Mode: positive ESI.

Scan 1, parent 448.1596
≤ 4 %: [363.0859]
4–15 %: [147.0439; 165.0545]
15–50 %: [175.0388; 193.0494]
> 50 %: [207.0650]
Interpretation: Tentative composition C22H26NO9+. (p = 0.73). RT 270 s.
Peak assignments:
m/z 147.0439 C9H7O2+
m/z 165.0545 C9H9O3+
m/z 175.0388 C10H7O3+
m/z 193.0494 C10H9O4+
m/z 207.0650 C11H11O4+

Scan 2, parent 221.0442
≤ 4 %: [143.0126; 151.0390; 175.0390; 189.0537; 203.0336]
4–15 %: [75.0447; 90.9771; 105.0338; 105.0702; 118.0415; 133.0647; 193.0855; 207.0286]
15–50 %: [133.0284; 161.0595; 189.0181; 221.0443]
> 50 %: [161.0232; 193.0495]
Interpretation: The ion is C11H9O5+. (p = 1.00). RT 273 s.
Peak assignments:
m/z 105.0338 C7H5O+
m/z 105.0702 C8H9+
m/z 133.0284 C8H5O2+ (loss of C3H4O3)
m/z 133.0647 C9H9O+ (loss of C2O4)
m/z 161.0232 C9H5O3+ (loss of C2H4O2)
m/z 193.0495 C10H9O4+ (loss of CO)
m/z 207.0286 C10H7O5+ (loss of CH2)
m/z 221.0443 C11H9O5+ (precursor)

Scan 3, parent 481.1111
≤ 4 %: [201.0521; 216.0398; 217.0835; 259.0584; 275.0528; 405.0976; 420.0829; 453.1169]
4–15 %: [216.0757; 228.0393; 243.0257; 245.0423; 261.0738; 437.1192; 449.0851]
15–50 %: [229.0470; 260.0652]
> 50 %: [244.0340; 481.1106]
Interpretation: Ion C23H22NaO10+, likely [M+Na]+ of C23H22O10; structure open. (p = 0.96). RT 292 s.
Peak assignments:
m/z 201.0521 C10H10NaO3+
m/z 216.0757 C11H13NaO3+•
m/z 229.0470 C11H10NaO4+
m/z 244.0340 C11H9NaO5+•
m/z 245.0423 C11H10NaO5+
m/z 259.0584 C12H12NaO5+
m/z 260.0652 C12H13NaO5+•
m/z 261.0738 C12H14NaO5+
m/z 449.0851 C22H18NaO9+ (loss of CH4O)
m/z 481.1106 C23H22NaO10+ (precursor)

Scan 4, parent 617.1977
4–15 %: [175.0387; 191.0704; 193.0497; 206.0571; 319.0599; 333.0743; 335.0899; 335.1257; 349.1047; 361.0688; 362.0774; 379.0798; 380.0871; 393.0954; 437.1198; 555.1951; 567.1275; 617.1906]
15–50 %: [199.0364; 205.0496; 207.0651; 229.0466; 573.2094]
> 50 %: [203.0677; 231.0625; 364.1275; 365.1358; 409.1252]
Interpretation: Ion C32H34NaO11+, likely [M+Na]+ of C32H34O11; structure open. (p = 0.92). RT 299 s.
Peak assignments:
m/z 175.0387 C10H7O3+
m/z 191.0704 C11H11O3+
m/z 193.0497 C10H9O4+
m/z 199.0364 C10H8NaO3+
m/z 203.0677 C10H12NaO3+
m/z 205.0496 C11H9O4+
m/z 207.0651 C11H11O4+
m/z 229.0466 C11H10NaO4+
m/z 231.0625 C11H12NaO4+
m/z 319.0599 C19H11O5+
m/z 333.0743 C18H14NaO5+
m/z 335.0899 C18H16NaO5+
m/z 335.1257 C19H20NaO4+
m/z 349.1047 C19H18NaO5+
m/z 361.0688 C19H14NaO6+
m/z 364.1275 C20H21NaO5+•
m/z 365.1358 C20H22NaO5+
m/z 379.0798 C19H16NaO7+
m/z 393.0954 C20H18NaO7+
m/z 409.1252 C21H22NaO7+
m/z 437.1198 C22H22NaO8+
m/z 573.2094 C31H34NaO9+ (loss of CO2)

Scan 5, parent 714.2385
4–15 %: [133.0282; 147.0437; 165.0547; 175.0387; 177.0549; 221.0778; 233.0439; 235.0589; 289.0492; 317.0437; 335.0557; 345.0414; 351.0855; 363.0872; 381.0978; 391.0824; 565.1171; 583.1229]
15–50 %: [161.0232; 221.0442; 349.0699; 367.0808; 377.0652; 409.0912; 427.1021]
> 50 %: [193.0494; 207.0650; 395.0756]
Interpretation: Ion C35H40NO15+, likely [M+NH4]+ of C35H36O15; structure open. (p = 0.90). RT 312 s.
Peak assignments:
m/z 133.0282 C8H5O2+
m/z 147.0437 C9H7O2+
m/z 161.0232 C9H5O3+
m/z 165.0547 C9H9O3+
m/z 175.0387 C10H7O3+
m/z 177.0549 C10H9O3+
m/z 193.0494 C10H9O4+
m/z 207.0650 C11H11O4+
m/z 221.0442 C11H9O5+
m/z 233.0439 C12H9O5+
m/z 335.0557 C19H11O6+
m/z 349.0699 C20H13O6+
m/z 351.0855 C20H15O6+
m/z 363.0872 C21H15O6+
m/z 367.0808 C20H15O7+
m/z 377.0652 C21H13O7+
m/z 381.0978 C21H17O7+
m/z 391.0824 C22H15O7+
m/z 395.0756 C21H15O8+
m/z 409.0912 C22H17O8+
m/z 427.1021 C22H19O9+
m/z 583.1229 C32H23O11+

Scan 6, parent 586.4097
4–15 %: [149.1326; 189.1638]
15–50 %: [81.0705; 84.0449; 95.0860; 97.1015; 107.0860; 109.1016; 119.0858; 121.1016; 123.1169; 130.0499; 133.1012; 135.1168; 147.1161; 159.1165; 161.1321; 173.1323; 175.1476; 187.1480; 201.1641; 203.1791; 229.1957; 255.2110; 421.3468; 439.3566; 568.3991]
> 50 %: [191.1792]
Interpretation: The ion is C35H56NO6+. (p = 0.98). RT 316 s.
Peak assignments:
m/z 81.0705 C6H9+
m/z 84.0449 C4H6NO+
m/z 95.0860 C7H11+
m/z 97.1015 C7H13+
m/z 107.0860 C8H11+
m/z 109.1016 C8H13+
m/z 119.0858 C9H11+
m/z 121.1016 C9H13+
m/z 123.1169 C9H15+
m/z 130.0499 C5H8NO3+
m/z 133.1012 C10H13+
m/z 135.1168 C10H15+
m/z 147.1161 C11H15+
m/z 149.1326 C11H17+
m/z 159.1165 C12H15+
m/z 161.1321 C12H17+
m/z 173.1323 C13H17+
m/z 175.1476 C13H19+
m/z 187.1480 C14H19+
m/z 189.1638 C14H21+
m/z 191.1792 C14H23+
m/z 201.1641 C15H21+
m/z 203.1791 C15H23+
m/z 229.1957 C17H25+
m/z 255.2110 C19H27+
m/z 421.3468 C30H45O+
m/z 439.3566 C30H47O2+
m/z 568.3991 C35H54NO5+ (loss of H2O)

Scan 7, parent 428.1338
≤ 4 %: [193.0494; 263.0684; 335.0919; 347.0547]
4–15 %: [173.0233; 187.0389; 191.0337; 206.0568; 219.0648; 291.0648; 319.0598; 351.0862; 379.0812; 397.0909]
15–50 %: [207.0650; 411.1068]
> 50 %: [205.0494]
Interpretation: Ion C22H22NO8+, likely [M+NH4]+ of C22H18O8; structure open. (p = 0.99). RT 322 s.
Peak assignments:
m/z 187.0389 C11H7O3+
m/z 191.0337 C10H7O4+
m/z 205.0494 C11H9O4+
m/z 207.0650 C11H11O4+
m/z 219.0648 C12H11O4+
m/z 291.0648 C18H11O4+
m/z 319.0598 C19H11O5+
m/z 351.0862 C20H15O6+ (loss of C2H7NO2)
m/z 379.0812 C21H15O7+ (loss of CH7NO)
m/z 397.0909 C21H17O8+ (loss of CH5N)
m/z 411.1068 C22H19O8+ (loss of NH3)

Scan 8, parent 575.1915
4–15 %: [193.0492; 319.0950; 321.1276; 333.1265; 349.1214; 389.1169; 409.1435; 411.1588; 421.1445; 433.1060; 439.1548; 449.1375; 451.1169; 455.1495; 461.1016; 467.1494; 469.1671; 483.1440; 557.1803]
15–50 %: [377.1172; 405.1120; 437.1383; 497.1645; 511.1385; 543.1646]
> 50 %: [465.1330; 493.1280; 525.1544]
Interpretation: Ion C32H31O10+, likely [M+H]+ of C32H30O10; structure open. (p = 0.92). RT 326 s.
Peak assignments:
m/z 193.0492 C10H9O4+
m/z 321.1276 C24H17O+
m/z 377.1172 C26H17O3+
m/z 409.1435 C27H21O4+
m/z 411.1588 C27H23O4+
m/z 421.1445 C28H21O4+
m/z 437.1383 C28H21O5+
m/z 439.1548 C28H23O5+
m/z 449.1375 C29H21O5+
m/z 455.1495 C28H23O6+
m/z 461.1016 C29H17O6+
m/z 465.1330 C29H21O6+
m/z 467.1494 C29H23O6+
m/z 469.1671 C29H25O6+
m/z 483.1440 C29H23O7+ (loss of C3H8O3)
m/z 493.1280 C30H21O7+ (loss of C2H10O3)
m/z 511.1385 C30H23O8+ (loss of C2H8O2)
m/z 525.1544 C31H25O8+ (loss of CH6O2)
m/z 543.1646 C31H27O9+ (loss of CH4O)
m/z 557.1803 C32H29O9+ (loss of H2O)

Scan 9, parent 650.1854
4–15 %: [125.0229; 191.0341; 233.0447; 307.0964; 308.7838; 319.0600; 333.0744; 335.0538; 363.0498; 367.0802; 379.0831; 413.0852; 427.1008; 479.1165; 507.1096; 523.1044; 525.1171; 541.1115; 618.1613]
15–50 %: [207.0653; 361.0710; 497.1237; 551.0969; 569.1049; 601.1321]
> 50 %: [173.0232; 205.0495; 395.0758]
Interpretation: Ion C33H32NO13+, likely [M+NH4]+ of C33H28O13; structure open. (p = 0.90). RT 363 s.
Peak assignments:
m/z 125.0229 C6H5O3+
m/z 191.0341 C10H7O4+
m/z 205.0495 C11H9O4+
m/z 207.0653 C11H11O4+
m/z 233.0447 C12H9O5+
m/z 307.0964 C19H15O4+
m/z 319.0600 C19H11O5+
m/z 361.0710 C21H13O6+
m/z 363.0498 C20H11O7+
m/z 379.0831 C21H15O7+
m/z 395.0758 C21H15O8+
m/z 497.1237 C29H21O8+
m/z 507.1096 C30H19O8+
m/z 523.1044 C30H19O9+
m/z 525.1171 C30H21O9+
m/z 551.0969 C31H19O10+ (loss of C2H13NO3)
m/z 618.1613 C32H28NO12+ (loss of CH4O)

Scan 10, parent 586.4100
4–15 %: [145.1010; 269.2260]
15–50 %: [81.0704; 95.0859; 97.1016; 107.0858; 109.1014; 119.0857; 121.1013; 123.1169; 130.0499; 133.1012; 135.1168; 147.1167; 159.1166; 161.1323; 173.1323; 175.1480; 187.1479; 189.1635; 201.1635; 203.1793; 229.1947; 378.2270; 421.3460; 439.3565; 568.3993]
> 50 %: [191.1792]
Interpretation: Ion C35H56NO6+, likely [M+H]+ of C35H55NO6; structure open. (p = 0.71). RT 375 s.
Peak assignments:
m/z 81.0704 C6H9+
m/z 95.0859 C7H11+
m/z 97.1016 C7H13+
m/z 107.0858 C8H11+
m/z 109.1014 C8H13+
m/z 119.0857 C9H11+
m/z 121.1013 C9H13+
m/z 123.1169 C9H15+
m/z 130.0499 C5H8NO3+
m/z 133.1012 C10H13+
m/z 135.1168 C10H15+
m/z 145.1010 C11H13+
m/z 147.1167 C11H15+
m/z 159.1166 C12H15+
m/z 161.1323 C12H17+
m/z 173.1323 C13H17+
m/z 175.1480 C13H19+
m/z 187.1479 C14H19+
m/z 189.1635 C14H21+
m/z 191.1792 C14H23+
m/z 201.1635 C15H21+
m/z 203.1793 C15H23+
m/z 229.1947 C17H25+
m/z 269.2260 C20H29+
m/z 378.2270 C21H32NO5+
m/z 421.3460 C30H45O+
m/z 439.3565 C30H47O2+
m/z 568.3993 C35H54NO5+ (loss of H2O)

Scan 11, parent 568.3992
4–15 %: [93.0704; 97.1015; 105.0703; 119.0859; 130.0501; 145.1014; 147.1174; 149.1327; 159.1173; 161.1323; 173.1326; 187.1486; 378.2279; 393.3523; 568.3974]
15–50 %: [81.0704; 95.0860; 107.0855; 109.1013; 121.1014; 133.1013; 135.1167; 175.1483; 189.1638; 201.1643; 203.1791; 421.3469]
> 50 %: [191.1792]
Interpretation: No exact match. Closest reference: Oleanolic acid, CC1(C)CCC2(C(=O)O)CCC3(C)C(=CCC4C5(C)CCC(O)C(C)(C)C5CCC43C)C2C1 ([M+H-H2O]+ 439.3571), shifted by +129.0426 (+C5H7NO3). Ion formula C35H54NO5+. Most simply a glutamyl residue added, position undetermined. Treat the relationship as a lead only. Possibly an in-source product of scan 10. RT 375 s.
Peak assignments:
m/z 81.0704 C6H9+
m/z 93.0704 C7H9+
m/z 95.0860 C7H11+
m/z 97.1015 C7H13+
m/z 105.0703 C8H9+
m/z 107.0855 C8H11+
m/z 109.1013 C8H13+
m/z 119.0859 C9H11+
m/z 121.1014 C9H13+
m/z 133.1013 C10H13+
m/z 135.1167 C10H15+
m/z 147.1174 C11H15+
m/z 149.1327 C11H17+
m/z 159.1173 C12H15+
m/z 161.1323 C12H17+
m/z 175.1483 C13H19+
m/z 187.1486 C14H19+
m/z 189.1638 C14H21+
m/z 191.1792 C14H23+
m/z 201.1643 C15H21+
m/z 203.1791 C15H23+
m/z 378.2279 C21H32NO5+
m/z 393.3523 C29H45+
m/z 568.3974 C35H54NO5+ (precursor)

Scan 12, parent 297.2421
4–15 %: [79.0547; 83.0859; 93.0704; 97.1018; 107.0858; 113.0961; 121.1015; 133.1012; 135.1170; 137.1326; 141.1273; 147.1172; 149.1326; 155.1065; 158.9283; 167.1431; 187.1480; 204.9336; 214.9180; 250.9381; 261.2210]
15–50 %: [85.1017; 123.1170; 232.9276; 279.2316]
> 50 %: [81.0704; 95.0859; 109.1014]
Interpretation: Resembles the [M+H-H2O]+ spectrum of FA 18:2 (m/z 263.2369); the precursor differs by +H2O2. Ion formula C18H33O3+. The link is tentative. RT 408 s.
Peak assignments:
m/z 79.0547 C6H7+
m/z 81.0704 C6H9+
m/z 83.0859 C6H11+
m/z 85.1017 C6H13+
m/z 93.0704 C7H9+
m/z 95.0859 C7H11+
m/z 97.1018 C7H13+
m/z 107.0858 C8H11+
m/z 109.1014 C8H13+
m/z 113.0961 C7H13O+
m/z 121.1015 C9H13+
m/z 123.1170 C9H15+
m/z 133.1012 C10H13+
m/z 135.1170 C10H15+
m/z 137.1326 C10H17+
m/z 141.1273 C9H17O+
m/z 147.1172 C11H15+
m/z 149.1326 C11H17+
m/z 155.1065 C9H15O2+
m/z 167.1431 C11H19O+
m/z 279.2316 C18H31O2+ (loss of H2O)

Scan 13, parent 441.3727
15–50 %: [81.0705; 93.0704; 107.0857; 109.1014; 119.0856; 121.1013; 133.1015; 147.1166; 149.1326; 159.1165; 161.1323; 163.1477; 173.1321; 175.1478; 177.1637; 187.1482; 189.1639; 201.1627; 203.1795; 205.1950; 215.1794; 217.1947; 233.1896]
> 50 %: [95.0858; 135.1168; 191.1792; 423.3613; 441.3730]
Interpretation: The ion is C30H49O2+. (p = 1.00). RT 467 s.
Peak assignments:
m/z 81.0705 C6H9+
m/z 93.0704 C7H9+
m/z 95.0858 C7H11+
m/z 107.0857 C8H11+
m/z 109.1014 C8H13+
m/z 119.0856 C9H11+
m/z 121.1013 C9H13+
m/z 133.1015 C10H13+
m/z 135.1168 C10H15+
m/z 147.1166 C11H15+
m/z 149.1326 C11H17+
m/z 159.1165 C12H15+
m/z 161.1323 C12H17+
m/z 163.1477 C12H19+
m/z 173.1321 C13H17+
m/z 175.1478 C13H19+
m/z 177.1637 C13H21+
m/z 187.1482 C14H19+
m/z 189.1639 C14H21+
m/z 191.1792 C14H23+
m/z 203.1795 C15H23+
m/z 205.1950 C15H25+
m/z 215.1794 C16H23+
m/z 217.1947 C16H25+
m/z 233.1896 C16H25O+
m/z 423.3613 C30H47O+ (loss of H2O)
m/z 441.3730 C30H49O2+ (precursor)

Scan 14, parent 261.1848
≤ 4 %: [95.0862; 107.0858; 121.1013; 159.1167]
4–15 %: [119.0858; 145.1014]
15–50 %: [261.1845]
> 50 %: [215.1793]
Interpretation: The ion is C17H25O2+. (p = 1.00). RT 490 s.
Peak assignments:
m/z 119.0858 C9H11+
m/z 145.1014 C11H13+
m/z 215.1793 C16H23+ (loss of CH2O2)
m/z 261.1845 C17H25O2+ (precursor)

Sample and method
Organism or sample type: Stachytarpheta cayennensis
Mass spectrometer: Q Exactive
This injection: method: C18 reverse phase, positive mode, Q Exactive; material: plant; extract: methanol-water (4:1); latitude and longitude as deposited: 21.64 N, 158.06 W
Dataset: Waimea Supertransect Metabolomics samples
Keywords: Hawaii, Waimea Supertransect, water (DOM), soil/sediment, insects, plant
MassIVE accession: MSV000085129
